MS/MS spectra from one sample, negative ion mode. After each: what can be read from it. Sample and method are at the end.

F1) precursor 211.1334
61.9870 (0.007); 69.0332 (0.012); 83.0489 (0.009); 137.0238 (0.006); 153.0534 (0.005); 165.1279 (0.006) (C11H17O-); 167.1070 (0.008) (C10H15O2-); 167.1436 (0.011) (C11H19O-); 181.0143 (0.008); 183.1384 (0.150) (C11H19O2-); 184.1415 (0.014); 193.1226 (0.050) (C12H17O2-); 211.1334 (1.000) (precursor)
Result: Ion formula C12H19O3-; adduct and structure open. Class: Fatty Acyls. CE 27.5.

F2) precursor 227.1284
165.1276 (0.193) (C11H17O-); 183.1382 (1.000) (C11H19O2-); 184.1422 (0.079); 209.1176 (0.045) (C12H17O3-); 227.1284 (0.186) (precursor)
Result: Ion formula C12H19O4-; adduct and structure open. Class: Fatty Acyls. CE 27.5.

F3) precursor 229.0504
65.0020 (0.701); 68.9968 (0.161); 107.0491 (0.122); 120.9919 (0.083); 129.0699 (0.318); 148.9871 (0.185); 149.9954 (0.165); 155.0493 (0.094) (C11H7O-); 157.0650 (0.362) (C11H9O-); 170.0366 (0.110) (C11H6O2-•); 173.0599 (0.163) (C11H9O2-); 183.0443 (0.117) (C12H7O2-); 185.0595 (0.080); 186.0312 (0.124); 201.0550 (0.954) (C12H9O3-); 202.0584 (0.104); 211.0393 (0.110) (C13H7O3-); 229.0501 (1.000) (precursor)
Result: Ion formula C13H9O4-; adduct and structure open. CE 27.5.

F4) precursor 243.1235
59.0124 (0.018); 61.9870 (0.019); 71.0488 (0.029); 97.0285 (0.036); 97.0645 (0.024); 99.0075 (0.163); 110.0239 (0.035); 125.0962 (0.052); 155.1432 (0.021); 163.1123 (0.058) (C11H15O-); 181.1226 (0.160) (C11H17O2-); 199.1333 (0.137) (C11H19O3-); 200.1369 (0.016); 207.1019 (0.312) (C12H15O3-); 208.1057 (0.032); 225.1127 (0.672) (C12H17O4-); 226.1168 (0.051); 243.1234 (1.000) (precursor)
Result: 4-Oxododecanedioic acid, C12H20O5, [M-H]-, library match (level 2). SMILES O=C(O)CCCCCCCC(=O)CCC(=O)O Shorthand FA 12:2;O3. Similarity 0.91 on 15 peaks. CE 27.5.

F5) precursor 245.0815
61.9869 (0.019); 67.0176 (0.039); 105.0334 (0.017); 156.0569 (0.034); 170.0729 (0.016); 171.0806 (0.058); 172.0521 (0.028); 173.0599 (0.148); 187.0755 (0.024); 189.0551 (0.021); 200.0475 (0.027); 201.0562 (0.039) (C12H9O3-); 215.0707 (0.673) (C13H11O3-); 216.0744 (0.071); 227.0699 (0.019); 228.0423 (0.107); 243.0661 (0.142); 245.0816 (1.000) (precursor)
Result: Likely formula C14H14O4 ([M-H]-, ion C14H13O4-). CE 27.5.

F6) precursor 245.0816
61.9870 (0.013); 79.0540 (0.026); 107.0491 (0.055); 129.0699 (0.013); 133.0284 (0.053); 163.0389 (0.014); 171.0807 (0.048) (C12H11O-); 173.0599 (0.025); 187.0755 (0.039); 190.0260 (0.033); 197.0601 (0.020) (C13H9O2-); 199.0390 (0.025); 215.0707 (0.323) (C13H11O3-); 216.0744 (0.034); 229.0498 (0.026) (C13H9O4-); 230.0576 (0.040) (C13H10O4-•); 243.0658 (0.130); 245.0815 (1.000) (precursor)
Result: Likely formula C14H14O4 ([M-H]-, ion C14H13O4-). CE 27.5.

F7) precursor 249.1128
83.0124 (0.015); 137.0234 (0.055); 138.0318 (0.030); 149.0234 (0.042); 151.0389 (0.017); 163.0391 (0.021); 166.0262 (0.161); 173.0965 (0.015); 175.0027 (0.029); 179.0341 (0.305) (C9H7O4-); 180.0373 (0.023); 191.0342 (0.724) (C10H7O4-); 192.0378 (0.052); 207.1023 (0.070) (C12H15O3-); 219.0657 (0.115) (C12H11O4-); 233.0810 (0.025); 234.0891 (0.030); 249.1129 (1.000) (precursor)
Result: Ion formula C14H17O4-; adduct and structure open. CE 27.5.

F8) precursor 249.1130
72.9918 (0.273); 132.0570 (0.266); 134.0363 (0.067); 147.0442 (0.132); 148.0521 (0.069) (C9H8O2-•); 160.0521 (0.027); 161.0964 (0.022) (C11H13O-); 164.0470 (0.183) (C9H8O3-•); 175.1118 (0.028); 177.0910 (0.024); 180.0419 (0.037); 187.1121 (0.215) (C13H15O-); 203.1071 (0.361) (C13H15O2-); 204.1104 (0.037); 205.0861 (0.025) (C12H13O3-); 231.1022 (0.384) (C14H15O3-); 232.1053 (0.034); 249.1130 (1.000) (precursor)
Result: Ion formula C14H17O4-; adduct and structure open. CE 27.5.

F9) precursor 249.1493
57.0332 (0.135); 59.0124 (0.041); 109.0283 (0.035); 121.0644 (0.067); 137.0959 (0.063); 145.0648 (0.044); 157.0649 (0.058); 161.0963 (0.044) (C11H13O-); 179.1068 (0.200); 187.1486 (0.039); 189.1271 (0.044); 191.1065 (0.068); 205.0863 (0.063) (C12H13O3-); 213.1279 (1.000) (C15H17O-); 214.1312 (0.098); 231.1387 (0.428) (C15H19O2-); 232.1414 (0.036); 249.1492 (0.761) (precursor)
Result: Ion formula C15H21O3-; adduct and structure open. Class: Prenol lipids. CE 27.5.

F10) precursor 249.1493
61.9869 (0.006); 177.1272 (0.007); 203.1435 (0.092) (C14H19O-); 204.1469 (0.006); 205.1591 (0.030) (C14H21O-); 231.1372 (0.006); 249.1492 (1.000) (precursor)
Result: Ion formula C15H21O3-; adduct and structure open. Class: Prenol lipids. CE 27.5.

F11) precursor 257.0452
157.0649 (0.087); 185.0599 (0.052) (C12H9O2-); 198.0314 (0.056); 212.0472 (0.043); 213.0549 (1.000) (C13H9O3-); 214.0583 (0.088); 257.0452 (0.323) (precursor)
Result: Likely formula C14H10O5 ([M-H]-, ion C14H9O5-). CE 27.5.

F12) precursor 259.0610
65.0019 (0.024); 79.0542 (0.032); 81.0334 (0.025); 107.0490 (0.093); 133.0284 (0.109); 159.0805 (0.026); 171.0806 (0.046); 172.0523 (0.028); 173.0593 (0.035); 187.0755 (0.079); 197.0600 (0.044) (C13H9O2-); 199.0393 (0.089) (C12H7O3-); 200.0470 (0.025); 215.0708 (1.000) (C13H11O3-); 216.0742 (0.087); 259.0609 (0.734) (precursor)
Result: Ion formula C14H11O5-; adduct and structure open. CE 27.5.

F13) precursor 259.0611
67.0175 (0.061); 105.0333 (0.027); 156.0568 (0.022); 170.0731 (0.050); 171.0806 (0.054); 172.0523 (0.028); 173.0600 (0.155) (C11H9O2-); 200.0470 (0.036); 215.0708 (1.000) (C13H11O3-); 216.0743 (0.070); 259.0611 (0.337) (precursor)
Result: Ion formula C14H11O5-; adduct and structure open. CE 27.5.

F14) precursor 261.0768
83.0126 (0.072); 103.0540 (0.030); 139.0028 (0.065); 162.0680 (0.052); 175.0393 (0.162) (C10H7O3-); 189.0550 (0.163) (C11H9O3-); 190.0629 (0.129) (C11H10O3-•); 194.0580 (0.022); 203.0345 (0.042) (C11H7O4-); 217.0501 (0.022); 217.0867 (0.030); 218.0580 (0.617) (C12H10O4-•); 219.0618 (0.042); 231.0664 (0.022); 245.0817 (0.120); 246.0531 (1.000) (C13H10O5-•); 247.0568 (0.076); 261.0767 (0.328) (precursor)
Result: Ion formula C14H13O5-; adduct and structure open. CE 27.5.

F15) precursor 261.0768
83.0125 (0.055); 139.0024 (0.056); 147.0078 (0.033); 162.0676 (0.058); 175.0392 (0.155) (C10H7O3-); 181.0499 (0.031); 189.0549 (0.142) (C11H9O3-); 190.0628 (0.120) (C11H10O3-•); 201.0917 (0.040); 202.0987 (0.070); 203.0345 (0.043) (C11H7O4-); 217.1230 (0.049); 218.0578 (0.538) (C12H10O4-•); 219.0611 (0.032); 246.0529 (1.000) (C13H10O5-•); 246.0889 (0.112); 247.0560 (0.068); 261.0766 (0.362) (precursor)
Result: Ion formula C14H13O5-; adduct and structure open. CE 27.5.

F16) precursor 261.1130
119.0493 (0.017); 147.0442 (0.058); 159.0444 (0.031) (C10H7O2-); 161.0598 (0.015); 183.0811 (0.017); 185.0966 (0.017); 187.0758 (0.046) (C12H11O2-); 191.0343 (0.017); 201.0914 (0.195) (C13H13O2-); 202.0991 (0.289) (C13H14O2-•); 203.1029 (0.025); 205.0861 (0.063) (C12H13O3-); 207.1020 (0.021) (C12H15O3-); 217.1228 (0.195) (C14H17O2-); 245.0814 (0.051) (C14H13O4-); 246.0894 (0.450) (C14H14O4-•); 247.0931 (0.040); 261.1129 (1.000) (precursor)
Result: Ion formula C15H17O4-; adduct and structure open. Class: Cinnamic acids and derivatives. CE 27.5.

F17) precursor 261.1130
119.0491 (0.024); 147.0441 (0.116); 155.0858 (0.045) (C12H11-); 159.0443 (0.048) (C10H7O2-); 183.0804 (0.021); 184.0885 (0.020); 185.0962 (0.088); 187.0753 (0.037); 201.0914 (0.201) (C13H13O2-); 202.0992 (0.716) (C13H14O2-•); 203.1022 (0.049); 205.0864 (0.054) (C12H13O3-); 207.1020 (0.020); 217.1228 (0.245) (C14H17O2-); 245.0812 (0.037) (C14H13O4-); 246.0893 (0.360) (C14H14O4-•); 247.0932 (0.025); 261.1129 (1.000) (precursor)
Result: Ion formula C15H17O4-; adduct and structure open. Class: Cinnamic acids and derivatives. CE 27.5.

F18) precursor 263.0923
121.0284 (0.063); 124.0155 (0.067); 137.0234 (0.158); 149.0234 (0.128); 151.0390 (0.053); 152.0105 (0.112); 161.0236 (0.051) (C9H5O3-); 163.0027 (0.071); 165.0183 (0.106); 177.0184 (0.453) (C9H5O4-); 178.0257 (0.059); 192.0784 (0.093) (C11H12O3-•); 205.0497 (0.068); 207.1019 (0.664) (C12H15O3-); 219.1017 (0.069); 220.0734 (0.097) (C12H12O4-•); 235.0971 (0.274) (C13H15O4-); 263.0922 (1.000) (precursor)
Result: Ion formula C14H15O5-; adduct and structure open. CE 27.5.

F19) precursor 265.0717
65.0019 (0.060); 68.9969 (0.058); 83.0126 (0.048); 109.0647 (0.090); 124.0155 (0.031); 133.0649 (0.173); 149.0964 (0.054) (C10H13O-); 150.0314 (0.042); 151.0755 (0.095); 166.0259 (0.027); 175.0760 (0.033); 177.0912 (0.042); 178.0263 (0.035); 193.0863 (0.112) (C11H13O3-); 219.0657 (0.237) (C12H11O4-); 221.0813 (1.000) (C12H13O4-); 222.0849 (0.063); 265.0720 (0.070) (precursor)
Result: Ion formula C13H13O6-; adduct and structure open. CE 27.5.

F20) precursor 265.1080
121.0285 (0.049); 124.0156 (0.059); 137.0234 (0.195); 138.0315 (0.062); 139.0393 (0.028); 149.0235 (0.070); 151.0391 (0.053); 152.0472 (0.031); 177.0186 (0.077) (C9H5O4-); 177.0547 (0.030); 189.0185 (0.166); 192.0783 (0.110) (C11H12O3-•); 207.1020 (1.000) (C12H15O3-); 208.1055 (0.062); 221.1542 (0.072); 232.0738 (0.098); 247.0972 (0.087) (C14H15O4-); 265.1081 (0.424) (precursor)
Result: Ion formula C14H17O5-; adduct and structure open. CE 27.5.

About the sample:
Organism listed for the study: Cyperus rotundus
Acquired on: Q Exactive
Study: Reference metabolome of Cyperus rotundus, several tissues, redundant spectra removed
